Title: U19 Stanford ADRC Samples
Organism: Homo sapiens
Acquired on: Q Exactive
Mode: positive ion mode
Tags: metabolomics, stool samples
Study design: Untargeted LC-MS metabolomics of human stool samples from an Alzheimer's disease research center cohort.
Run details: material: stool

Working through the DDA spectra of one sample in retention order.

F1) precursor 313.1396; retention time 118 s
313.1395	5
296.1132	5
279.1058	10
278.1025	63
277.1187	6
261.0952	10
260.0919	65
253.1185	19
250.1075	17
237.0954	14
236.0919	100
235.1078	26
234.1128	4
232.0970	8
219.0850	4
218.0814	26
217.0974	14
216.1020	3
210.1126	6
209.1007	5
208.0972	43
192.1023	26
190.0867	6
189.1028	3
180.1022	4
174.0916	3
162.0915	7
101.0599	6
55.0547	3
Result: Ion C14H21N2O6+, likely [M+H]+ of C14H20N2O6; structure open. Estimated probability 0.85.
Assigned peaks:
101.0599 C5H9O2+
162.0915 C10H12NO+ (C4H9NO5 lost)
180.1022 C10H14NO2+ (C4H7NO4 lost)
190.0867 C11H12NO2+ (C3H9NO4 lost)
192.1023 C11H14NO2+ (C3H7NO4 lost)
208.0972 C11H14NO3+ (C3H7NO3 lost)
210.1126 C11H16NO3+ (C3H5NO3 lost)
217.0974 C12H13N2O2+ (C2H8O4 lost)
218.0814 C12H12NO3+ (C2H9NO3 lost)
232.0970 C13H14NO3+ (CH7NO3 lost)
235.1078 C12H15N2O3+ (C2H6O3 lost)
236.0919 C12H14NO4+ (C2H7NO2 lost)
250.1075 C13H16NO4+ (CH5NO2 lost)
253.1185 C12H17N2O4+ (C2H4O2 lost)
260.0919 C14H14NO4+ (2 H2O + NH3 lost)
277.1187 C14H17N2O4+ (2 H2O lost)
278.1025 C14H16NO5+ (H2O + NH3 lost)
296.1132 C14H18NO6+ (NH3 lost)
313.1395 C14H21N2O6+ precursor

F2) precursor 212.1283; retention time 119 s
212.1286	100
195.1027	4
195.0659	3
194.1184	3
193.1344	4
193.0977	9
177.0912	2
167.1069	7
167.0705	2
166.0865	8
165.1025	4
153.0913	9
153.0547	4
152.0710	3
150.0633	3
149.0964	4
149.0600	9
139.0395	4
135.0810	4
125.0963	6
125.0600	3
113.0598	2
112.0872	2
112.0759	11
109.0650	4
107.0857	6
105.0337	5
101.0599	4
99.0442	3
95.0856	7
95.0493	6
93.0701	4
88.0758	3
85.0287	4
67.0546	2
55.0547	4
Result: Composition C11H18NO3+; not identified further. Estimated probability 0.99.
Assigned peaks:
55.0547 C4H7+ (C7H11NO3 lost)
67.0546 C5H7+ (C6H11NO3 lost)
85.0287 C4H5O2+ (C7H13NO lost)
88.0758 C4H10NO+ (C7H8O2 lost)
93.0701 C7H9+ (C4H9NO3 lost)
95.0493 C6H7O+ (C5H11NO2 lost)
95.0856 C7H11+ (C4H7NO3 lost)
99.0442 C5H7O2+ (C6H11NO lost)
101.0599 C5H9O2+ (C6H9NO lost)
105.0337 C7H5O+ (C4H13NO2 lost)
107.0857 C8H11+ (C3H7NO3 lost)
109.0650 C7H9O+ (C4H9NO2 lost)
112.0759 C6H10NO+ (C5H8O2 lost)
113.0598 C6H9O2+ (C5H9NO lost)
125.0600 C7H9O2+ (C4H9NO lost)
125.0963 C8H13O+ (C3H5NO2 lost)
135.0810 C9H11O+ (C2H7NO2 lost)
139.0395 C7H7O3+ (C4H11N lost)
149.0600 C9H9O2+ (C2H9NO lost)
149.0964 C10H13O+ (CH5NO2 lost)
152.0710 C8H10NO2+ (C3H8O lost)
153.0547 C8H9O3+ (C3H9N lost)
153.0913 C9H13O2+ (C2H5NO lost)
166.0865 C9H12NO2+ (C2H6O lost)
167.0705 C9H11O3+ (C2H7N lost)
167.1069 C10H15O2+ (CH3NO lost)
177.0912 C11H13O2+ (H2O + NH3 lost)
194.1184 C11H16NO2+ (H2O lost)
195.1027 C11H15O3+ (NH3 lost)
212.1286 C11H18NO3+ precursor

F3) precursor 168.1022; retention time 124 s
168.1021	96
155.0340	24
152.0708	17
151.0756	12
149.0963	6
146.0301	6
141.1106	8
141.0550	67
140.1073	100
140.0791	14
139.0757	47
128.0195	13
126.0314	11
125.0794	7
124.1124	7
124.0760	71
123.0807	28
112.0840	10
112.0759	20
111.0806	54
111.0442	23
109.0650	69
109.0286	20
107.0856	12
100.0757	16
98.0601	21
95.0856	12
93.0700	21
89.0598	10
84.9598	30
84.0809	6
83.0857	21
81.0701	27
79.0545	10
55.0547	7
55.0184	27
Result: Composition C9H14NO2+; not identified further. Estimated probability 0.97.
Chance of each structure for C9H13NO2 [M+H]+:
Azaspirodecanedione, O=C1CC2(CCCC2)CC(=O)N1 (28%)
not listed (72%)
Assigned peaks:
55.0184 C3H3O+ (C6H11NO lost)
55.0547 C4H7+ (C5H7NO2 lost)
79.0545 C6H7+ (C3H7NO2 lost)
81.0701 C6H9+ (C3H5NO2 lost)
83.0857 C6H11+ (C3H3NO2 lost)
84.0809 C5H10N+ (C4H4O2 lost)
93.0700 C7H9+ (C2H5NO2 lost)
95.0856 C7H11+ (C2H3NO2 lost)
98.0601 C5H8NO+ (C4H6O lost)
100.0757 C5H10NO+ (C4H4O lost)
107.0856 C8H11+ (CH3NO2 lost)
109.0286 C6H5O2+ (C3H9N lost)
109.0650 C7H9O+ (C2H5NO lost)
111.0442 C6H7O2+ (C3H7N lost)
111.0806 C7H11O+ (C2H3NO lost)
112.0759 C6H10NO+ (C3H4O lost)
123.0807 C8H11O+ (CH3NO lost)
124.0760 C7H10NO+ (C2H4O lost)
124.1124 C8H14N+ (CO2 lost)
139.0757 C8H11O2+ (CH3N lost)
140.1073 C8H14NO+ (CO lost)
151.0756 C9H11O2+ (NH3 lost)
152.0708 C8H10NO2+ (CH4 lost)
168.1021 C9H14NO2+ precursor

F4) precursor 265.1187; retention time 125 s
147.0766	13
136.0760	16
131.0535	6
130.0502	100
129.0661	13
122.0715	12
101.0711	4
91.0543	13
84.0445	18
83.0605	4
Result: [M+H]+ of Phenylacetylglutamine (C13H16N2O4); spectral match. NC(=O)CCC(NC(=O)Cc1ccccc1)C(=O)O.
Assigned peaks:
83.0605 C4H7N2+ (C9H10O4 lost)
84.0445 C4H6NO+ (C9H11NO3 lost)
91.0543 C7H7+ benzyl/tropylium
101.0711 C4H9N2O+ (C9H8O3 lost)
129.0661 C5H9N2O2+ (C8H8O2 lost)
130.0502 C5H8NO3+ (C8H9NO lost)
136.0760 C8H10NO+ (C5H7NO3 lost)
147.0766 C5H11N2O3+ (C8H6O lost)

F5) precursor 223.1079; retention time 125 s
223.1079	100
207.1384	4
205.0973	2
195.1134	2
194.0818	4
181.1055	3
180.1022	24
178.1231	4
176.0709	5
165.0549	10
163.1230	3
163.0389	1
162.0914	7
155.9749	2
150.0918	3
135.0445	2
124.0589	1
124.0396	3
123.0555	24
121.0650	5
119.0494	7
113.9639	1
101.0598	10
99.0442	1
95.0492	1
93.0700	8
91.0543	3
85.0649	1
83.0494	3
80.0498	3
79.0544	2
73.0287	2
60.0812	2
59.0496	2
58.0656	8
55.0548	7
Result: Composition C11H15N2O3+; not identified further. Estimated probability 1.00.
Assigned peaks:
55.0548 C4H7+ (C7H8N2O3 lost)
58.0656 C3H8N+ (C8H7NO3 lost)
59.0496 C3H7O+ (C8H8N2O2 lost)
60.0812 C3H10N+ (C8H5NO3 lost)
73.0287 C3H5O2+ (C8H10N2O lost)
79.0544 C6H7+ (C5H8N2O3 lost)
80.0498 C5H6N+ (C6H9NO3 lost)
83.0494 C5H7O+ (C6H8N2O2 lost)
85.0649 C5H9O+ (C6H6N2O2 lost)
91.0543 C7H7+ (C4H8N2O3 lost)
93.0700 C7H9+ (C4H6N2O3 lost)
95.0492 C6H7O+ (C5H8N2O2 lost)
99.0442 C5H7O2+ (C6H8N2O lost)
101.0598 C5H9O2+ (C6H6N2O lost)
119.0494 C8H7O+ (C3H8N2O2 lost)
121.0650 C8H9O+ (C3H6N2O2 lost)
123.0555 C6H7N2O+ (C5H8O2 lost)
124.0396 C6H6NO2+ (C5H9NO lost)
135.0445 C8H7O2+ (C3H8N2O lost)
150.0918 C9H12NO+ (C2H3NO2 lost)
162.0914 C10H12NO+ (CH3NO2 lost)
163.0389 C9H7O3+ (C2H8N2 lost)
165.0549 C9H9O3+ (C2H6N2 lost)
176.0709 C10H10NO2+ (CH5NO lost)
180.1022 C10H14NO2+ (HNCO lost)
194.0818 C10H12NO3+ (CH3N lost)
195.1134 C10H15N2O2+ (CO lost)
205.0973 C11H13N2O2+ (H2O lost)
223.1079 C11H15N2O3+ precursor

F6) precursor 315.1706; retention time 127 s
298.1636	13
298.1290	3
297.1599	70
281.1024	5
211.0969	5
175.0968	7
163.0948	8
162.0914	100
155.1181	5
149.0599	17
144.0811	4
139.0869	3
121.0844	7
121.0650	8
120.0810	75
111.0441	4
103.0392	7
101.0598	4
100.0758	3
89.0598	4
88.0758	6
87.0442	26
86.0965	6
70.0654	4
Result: Ion C18H23N2O3+, likely [M+H]+ of C18H22N2O3; structure open. Estimated probability 0.83.
Assigned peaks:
86.0965 C5H12N+
87.0442 C4H7O2+
88.0758 C4H10NO+
103.0392 C4H7O3+
111.0441 C6H7O2+
120.0810 C8H10N+ (C10H13NO3 lost)
121.0650 C8H9O+ (C10H14N2O2 lost)
144.0811 C10H10N+ (C8H13NO3 lost)
149.0599 C9H9O2+ (C9H14N2O lost)
155.1181 C8H15N2O+ (C10H8O2 lost)
162.0914 C10H12NO+ (C8H11NO2 lost)
297.1599 C18H21N2O2+ (H2O lost)

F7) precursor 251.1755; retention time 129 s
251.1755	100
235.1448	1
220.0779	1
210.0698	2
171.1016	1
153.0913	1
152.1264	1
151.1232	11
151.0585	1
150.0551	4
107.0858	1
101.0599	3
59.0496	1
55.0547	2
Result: Composition C14H23N2O2+; not identified further. Estimated probability 0.98.
Assigned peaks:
55.0547 C4H7+ (C10H16N2O2 lost)
59.0496 C3H7O+ (C11H16N2O lost)
101.0599 C5H9O2+ (C9H14N2 lost)
107.0858 C8H11+ (C6H12N2O2 lost)
150.0551 C8H8NO2+ (C6H15N lost)
151.1232 C9H15N2+ (C5H8O2 lost)
153.0913 C9H13O2+ (C5H10N2 lost)
235.1448 C13H19N2O2+ (CH4 lost)
251.1755 C14H23N2O2+ precursor

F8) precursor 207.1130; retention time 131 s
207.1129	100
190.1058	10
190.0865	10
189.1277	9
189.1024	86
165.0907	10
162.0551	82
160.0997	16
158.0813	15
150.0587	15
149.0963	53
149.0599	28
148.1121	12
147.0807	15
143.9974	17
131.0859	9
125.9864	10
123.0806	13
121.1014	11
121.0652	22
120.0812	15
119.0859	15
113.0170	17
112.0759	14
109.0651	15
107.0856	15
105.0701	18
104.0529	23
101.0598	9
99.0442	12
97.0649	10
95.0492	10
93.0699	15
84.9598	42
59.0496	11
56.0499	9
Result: Composition C11H15N2O2+; not identified further. Estimated probability 1.00.
Assigned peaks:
56.0499 C3H6N+ (C8H9NO2 lost)
59.0496 C3H7O+ (C8H8N2O lost)
93.0699 C7H9+ (C4H6N2O2 lost)
95.0492 C6H7O+ (C5H8N2O lost)
97.0649 C6H9O+ (C5H6N2O lost)
99.0442 C5H7O2+ (C6H8N2 lost)
101.0598 C5H9O2+ (C6H6N2 lost)
105.0701 C8H9+ (C3H6N2O2 lost)
107.0856 C8H11+ (C3H4N2O2 lost)
109.0651 C7H9O+ (C4H6N2O lost)
112.0759 C6H10NO+ (C5H5NO lost)
119.0859 C9H11+ (C2H4N2O2 lost)
120.0812 C8H10N+ (C3H5NO2 lost)
121.0652 C8H9O+ (C3H6N2O lost)
121.1014 C9H13+ (C2H2N2O2 lost)
123.0806 C8H11O+ (C3H4N2O lost)
131.0859 C10H11+ (CH4N2O2 lost)
147.0807 C10H11O+ (CH4N2O lost)
148.1121 C10H14N+ (CHNO2 lost)
149.0599 C9H9O2+ (C2H6N2 lost)
149.0963 C10H13O+ (CH2N2O lost)
160.0997 C10H12N2+•
162.0551 C9H8NO2+ (C2H7N lost)
165.0907 C10H13O2+ (CH2N2 lost)
189.1024 C11H13N2O+ (H2O lost)
190.0865 C11H12NO2+ (NH3 lost)
207.1129 C11H15N2O2+ precursor

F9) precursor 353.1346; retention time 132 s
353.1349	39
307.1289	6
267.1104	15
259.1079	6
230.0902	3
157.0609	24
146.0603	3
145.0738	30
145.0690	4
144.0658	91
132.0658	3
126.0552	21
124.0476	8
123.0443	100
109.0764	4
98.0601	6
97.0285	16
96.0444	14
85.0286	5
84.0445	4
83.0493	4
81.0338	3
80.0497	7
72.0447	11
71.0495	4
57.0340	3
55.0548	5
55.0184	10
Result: Composition C16H21N2O7+; not identified further. Estimated probability 0.99.
Assigned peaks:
55.0184 C3H3O+
55.0548 C4H7+
72.0447 C3H6NO+
80.0497 C5H6N+
85.0286 C4H5O2+
96.0444 C5H6NO+
97.0285 C5H5O2+
98.0601 C5H8NO+
123.0443 C7H7O2+
126.0552 C6H8NO2+
144.0658 C6H10NO3+
157.0609 C6H9N2O3+ (C10H12O4 lost)
259.1079 C14H15N2O3+ (C2H6O4 lost)
267.1104 C13H17NO5+•
307.1289 C15H19N2O5+ (CH2O2 lost)
353.1349 C16H21N2O7+ precursor

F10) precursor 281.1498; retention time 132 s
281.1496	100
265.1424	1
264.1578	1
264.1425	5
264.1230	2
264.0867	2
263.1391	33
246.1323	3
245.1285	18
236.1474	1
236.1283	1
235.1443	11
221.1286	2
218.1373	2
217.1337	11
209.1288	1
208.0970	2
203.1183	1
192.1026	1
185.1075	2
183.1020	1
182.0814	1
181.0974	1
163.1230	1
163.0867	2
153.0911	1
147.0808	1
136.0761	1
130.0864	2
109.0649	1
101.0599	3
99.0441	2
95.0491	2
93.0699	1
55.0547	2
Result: Ion C14H21N2O4+, likely [M+H]+ of C14H20N2O4; structure open. Estimated probability 0.84.
Assigned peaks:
55.0547 C4H7+
95.0491 C6H7O+ (C8H14N2O3 lost)
99.0441 C5H7O2+ (C9H14N2O2 lost)
101.0599 C5H9O2+ (C9H12N2O2 lost)
130.0864 C6H12NO2+ (C8H9NO2 lost)
163.0867 C9H11N2O+ (C5H10O3 lost)
163.1230 C10H15N2+ (C4H6O4 lost)
185.1075 C12H13N2+ (C2H8O4 lost)
208.0970 C11H14NO3+ (C3H7NO lost)
209.1288 C11H17N2O2+ (C3H4O2 lost)
217.1337 C13H17N2O+ (CH2O2 + H2O lost)
221.1286 C12H17N2O2+ (C2H4O2 lost)
235.1443 C13H19N2O2+ (CH2O2 lost)
245.1285 C14H17N2O2+ (2 H2O lost)
263.1391 C14H19N2O3+ (H2O lost)
264.1230 C14H18NO4+ (NH3 lost)
281.1496 C14H21N2O4+ precursor

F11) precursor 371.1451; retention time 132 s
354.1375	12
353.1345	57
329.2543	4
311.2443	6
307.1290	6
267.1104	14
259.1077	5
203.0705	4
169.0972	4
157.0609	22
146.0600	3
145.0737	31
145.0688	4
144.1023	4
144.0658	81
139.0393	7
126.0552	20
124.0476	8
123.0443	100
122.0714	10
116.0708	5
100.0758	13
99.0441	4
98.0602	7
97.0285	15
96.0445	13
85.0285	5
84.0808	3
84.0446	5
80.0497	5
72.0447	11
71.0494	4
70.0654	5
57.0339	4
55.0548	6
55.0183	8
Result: Ion C16H23N2O8+, likely [M+H]+ of C16H22N2O8; structure open. Estimated probability 0.78.
Assigned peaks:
55.0183 C3H3O+
55.0548 C4H7+
70.0654 C4H8N+
72.0447 C3H6NO+
80.0497 C5H6N+
84.0446 C4H6NO+
85.0285 C4H5O2+
96.0445 C5H6NO+
97.0285 C5H5O2+
98.0602 C5H8NO+
99.0441 C5H7O2+
100.0758 C5H10NO+
116.0708 C5H10NO2+
123.0443 C7H7O2+
126.0552 C6H8NO2+
139.0393 C7H7O3+
144.0658 C6H10NO3+
157.0609 C6H9N2O3+
259.1077 C14H15N2O3+ (C2H8O5 lost)
267.1104 C13H17NO5+•
307.1290 C15H19N2O5+ (CH2O2 + H2O lost)
353.1345 C16H21N2O7+ (H2O lost)

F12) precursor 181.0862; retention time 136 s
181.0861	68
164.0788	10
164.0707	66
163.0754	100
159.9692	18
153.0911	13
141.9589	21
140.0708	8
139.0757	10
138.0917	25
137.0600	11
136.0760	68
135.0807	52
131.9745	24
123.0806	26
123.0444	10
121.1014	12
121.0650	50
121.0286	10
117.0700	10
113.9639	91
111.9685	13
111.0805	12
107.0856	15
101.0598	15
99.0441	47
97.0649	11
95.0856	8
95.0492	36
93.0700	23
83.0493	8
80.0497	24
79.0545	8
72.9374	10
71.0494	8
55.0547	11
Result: Composition C10H13O3+; not identified further. Estimated probability 0.99.
Assigned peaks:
55.0547 C4H7+ (C6H6O3 lost)
71.0494 C4H7O+ (C6H6O2 lost)
79.0545 C6H7+ (C4H6O3 lost)
83.0493 C5H7O+ (C5H6O2 lost)
93.0700 C7H9+ (C3H4O3 lost)
95.0492 C6H7O+ (C4H6O2 lost)
95.0856 C7H11+ (C3H2O3 lost)
97.0649 C6H9O+ (C4H4O2 lost)
99.0441 C5H7O2+ (C5H6O lost)
101.0598 C5H9O2+ (C5H4O lost)
107.0856 C8H11+ (C2H2O3 lost)
111.0805 C7H11O+ (C3H2O2 lost)
117.0700 C9H9+ (CH2O2 + H2O lost)
121.0286 C7H5O2+ (C3H8O lost)
121.0650 C8H9O+ (C2H4O2 lost)
123.0444 C7H7O2+ (C3H6O lost)
123.0806 C8H11O+ (C2H2O2 lost)
135.0807 C9H11O+ (CH2O2 lost)
137.0600 C8H9O2+ (C2H4O lost)
139.0757 C8H11O2+ (C2H2O lost)
153.0911 C9H13O2+ (CO lost)
163.0754 C10H11O2+ (H2O lost)
181.0861 C10H13O3+ precursor

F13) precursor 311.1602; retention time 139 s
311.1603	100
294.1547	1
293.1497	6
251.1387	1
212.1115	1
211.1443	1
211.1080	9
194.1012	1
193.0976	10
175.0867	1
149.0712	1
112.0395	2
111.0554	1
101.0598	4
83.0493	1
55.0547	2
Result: Best ion formula, uncertain: C15H23N2O5+. Estimated probability 0.68.
Chance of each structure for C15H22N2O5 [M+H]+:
5-[[3-(4-carboxybutoxy)-2-pyridinyl]amino]pentanoic acid, O=C(O)CCCCNc1ncccc1OCCCCC(=O)O (31%)
O=C(O)CCCCN(CCCCC(=O)O)c1ncccc1O (in silico) (3%)
not listed (66%)
Assigned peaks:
55.0547 C4H7+
83.0493 C5H7O+
101.0598 C5H9O2+
111.0554 C5H7N2O+
112.0395 C5H6NO2+ (C10H17NO3 lost)
149.0712 C8H9N2O+ (C7H14O4 lost)
175.0867 C10H11N2O+ (C5H12O4 lost)
193.0976 C10H13N2O2+ (C5H10O3 lost)
211.1080 C10H15N2O3+ (C5H8O2 lost)
211.1443 C11H19N2O2+ (C4H4O3 lost)
251.1387 C13H19N2O3+ (C2H4O2 lost)
293.1497 C15H21N2O4+ (H2O lost)
311.1603 C15H23N2O5+ precursor

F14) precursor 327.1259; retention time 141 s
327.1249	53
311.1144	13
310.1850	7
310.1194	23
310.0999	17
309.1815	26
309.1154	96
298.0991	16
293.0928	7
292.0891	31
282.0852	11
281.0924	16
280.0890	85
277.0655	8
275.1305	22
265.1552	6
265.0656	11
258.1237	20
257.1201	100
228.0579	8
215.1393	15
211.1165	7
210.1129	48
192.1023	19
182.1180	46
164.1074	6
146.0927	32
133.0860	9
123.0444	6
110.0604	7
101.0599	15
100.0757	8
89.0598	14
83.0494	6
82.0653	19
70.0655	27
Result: Ion C19H20ClN2O+, likely [M+H]+ of C19H19ClN2O; structure open. Estimated probability 0.92.
Chance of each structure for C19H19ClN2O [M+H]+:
OC1Cc2cccnc2C(=C2CCNCC2)c2ccc(Cl)cc21 (8%)
OC1Cc2cc(Cl)ccc2C(=C2CCNCC2)c2ncccc21 (7%)
not listed (85%)
Assigned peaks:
70.0655 C4H8N+
82.0653 C5H8N+
83.0494 C5H7O+
100.0757 C5H10NO+
110.0604 C6H8NO+
164.1074 C10H14NO+ (C9H6ClN lost)
228.0579 C14H11ClN+ (C5H9NO lost)
257.1201 C19H15N+•
265.0656 C17H12ClN+•
280.0890 C18H15ClN+ (CH5NO lost)
292.0891 C19H15ClN+ (H2O + NH3 lost)
298.0991 C18H17ClNO+ (CH3N lost)
309.1154 C19H18ClN2+ (H2O lost)
310.0999 C19H17ClNO+ (NH3 lost)
327.1249 C19H20ClN2O+ precursor

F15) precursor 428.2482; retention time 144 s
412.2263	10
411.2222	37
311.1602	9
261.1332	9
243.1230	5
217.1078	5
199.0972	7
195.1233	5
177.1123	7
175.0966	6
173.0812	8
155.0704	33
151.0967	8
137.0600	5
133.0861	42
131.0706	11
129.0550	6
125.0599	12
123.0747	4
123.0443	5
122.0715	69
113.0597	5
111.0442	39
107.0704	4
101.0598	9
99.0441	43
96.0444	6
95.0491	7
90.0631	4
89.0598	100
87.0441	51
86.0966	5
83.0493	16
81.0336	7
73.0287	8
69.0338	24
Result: Ion C18H38NO10+, likely [M+NH4]+ of C18H34O10; structure open. Estimated probability 0.96.
Assigned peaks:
69.0338 C4H5O+
73.0287 C3H5O2+
81.0336 C5H5O+
83.0493 C5H7O+
87.0441 C4H7O2+
89.0598 C4H9O2+
95.0491 C6H7O+
99.0441 C5H7O2+
101.0598 C5H9O2+
107.0704 C4H11O3+
111.0442 C6H7O2+
113.0597 C6H9O2+
123.0443 C7H7O2+
125.0599 C7H9O2+
129.0550 C6H9O3+
131.0706 C6H11O3+
133.0861 C6H13O3+
137.0600 C8H9O2+
151.0967 C6H15O4+
155.0704 C8H11O3+
173.0812 C8H13O4+
175.0966 C8H15O4+
177.1123 C8H17O4+
195.1233 C8H19O5+
199.0972 C10H15O4+
217.1078 C10H17O5+
411.2222 C18H35O10+ (NH3 lost)

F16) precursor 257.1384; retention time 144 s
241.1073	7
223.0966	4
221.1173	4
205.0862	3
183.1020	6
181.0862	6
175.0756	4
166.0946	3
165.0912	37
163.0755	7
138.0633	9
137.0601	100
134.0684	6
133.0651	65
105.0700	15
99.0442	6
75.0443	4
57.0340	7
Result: Composition C13H21O5+; not identified further. Estimated probability 0.99.
Assigned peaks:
57.0340 C3H5O+
75.0443 C3H7O2+ (C10H14O3 lost)
99.0442 C5H7O2+ (C8H14O3 lost)
105.0700 C8H9+ (C5H12O5 lost)
133.0651 C9H9O+ (C4H12O4 lost)
137.0601 C8H9O2+ (C5H12O3 lost)
163.0755 C10H11O2+ (C3H10O3 lost)
165.0912 C10H13O2+ (C3H8O3 lost)
181.0862 C10H13O3+ (C3H8O2 lost)
183.1020 C10H15O3+ (C3H6O2 lost)
241.1073 C12H17O5+ (CH4 lost)

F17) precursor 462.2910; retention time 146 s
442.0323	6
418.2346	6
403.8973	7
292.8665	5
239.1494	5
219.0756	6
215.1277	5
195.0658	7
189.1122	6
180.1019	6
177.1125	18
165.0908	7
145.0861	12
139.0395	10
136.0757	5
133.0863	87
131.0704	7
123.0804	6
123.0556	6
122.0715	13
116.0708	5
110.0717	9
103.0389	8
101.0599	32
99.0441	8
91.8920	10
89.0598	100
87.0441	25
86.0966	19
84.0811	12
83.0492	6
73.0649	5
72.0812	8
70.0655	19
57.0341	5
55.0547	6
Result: Ion C19H44NO11+, likely [M+NH4]+ of C19H40O11; structure open. Estimated probability 0.93.
Assigned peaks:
55.0547 C4H7+
57.0341 C3H5O+
73.0649 C4H9O+
83.0492 C5H7O+
87.0441 C4H7O2+
89.0598 C4H9O2+
99.0441 C5H7O2+
101.0599 C5H9O2+
103.0389 C4H7O3+
123.0804 C8H11O+
131.0704 C6H11O3+
133.0863 C6H13O3+
139.0395 C7H7O3+
145.0861 C7H13O3+
165.0908 C10H13O2+
177.1125 C8H17O4+
180.1019 C10H14NO2+
189.1122 C9H17O4+
195.0658 C10H11O4+
215.1277 C11H19O4+
239.1494 C10H23O6+

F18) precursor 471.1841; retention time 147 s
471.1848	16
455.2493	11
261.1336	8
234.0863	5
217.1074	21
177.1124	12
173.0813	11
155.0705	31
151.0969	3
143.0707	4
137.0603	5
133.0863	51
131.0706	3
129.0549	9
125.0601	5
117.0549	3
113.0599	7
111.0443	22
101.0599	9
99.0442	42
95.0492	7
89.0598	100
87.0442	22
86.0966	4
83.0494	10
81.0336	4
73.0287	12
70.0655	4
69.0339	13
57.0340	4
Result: Ion C20H32NaO11+, likely [M+Na]+ of C20H32O11; structure open. Estimated probability 0.92.
Chance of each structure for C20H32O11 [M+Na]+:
COc1cc(CCCO)cc(OC)c1OC(CO)COC1OC(CO)C(O)C(O)C1O (in silico) (8%)
COc1cc(OC(CO)COC2OC(CO)C(O)C(O)C2O)c(OC)cc1CCCO (6%)
not listed (86%)
Assigned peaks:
57.0340 C3H5O+
69.0339 C4H5O+
73.0287 C3H5O2+
81.0336 C5H5O+
83.0494 C5H7O+
87.0442 C4H7O2+
89.0598 C4H9O2+
95.0492 C6H7O+
99.0442 C5H7O2+
101.0599 C5H9O2+
111.0443 C6H7O2+
113.0599 C6H9O2+
125.0601 C7H9O2+
129.0549 C6H9O3+
133.0863 C6H13O3+
137.0603 C8H9O2+
143.0707 C7H11O3+
155.0705 C8H11O3+
173.0813 C8H13O4+
177.1124 C8H17O4+
217.1074 C10H17O5+
261.1336 C12H21O6+
471.1848 C20H32NaO11+ precursor
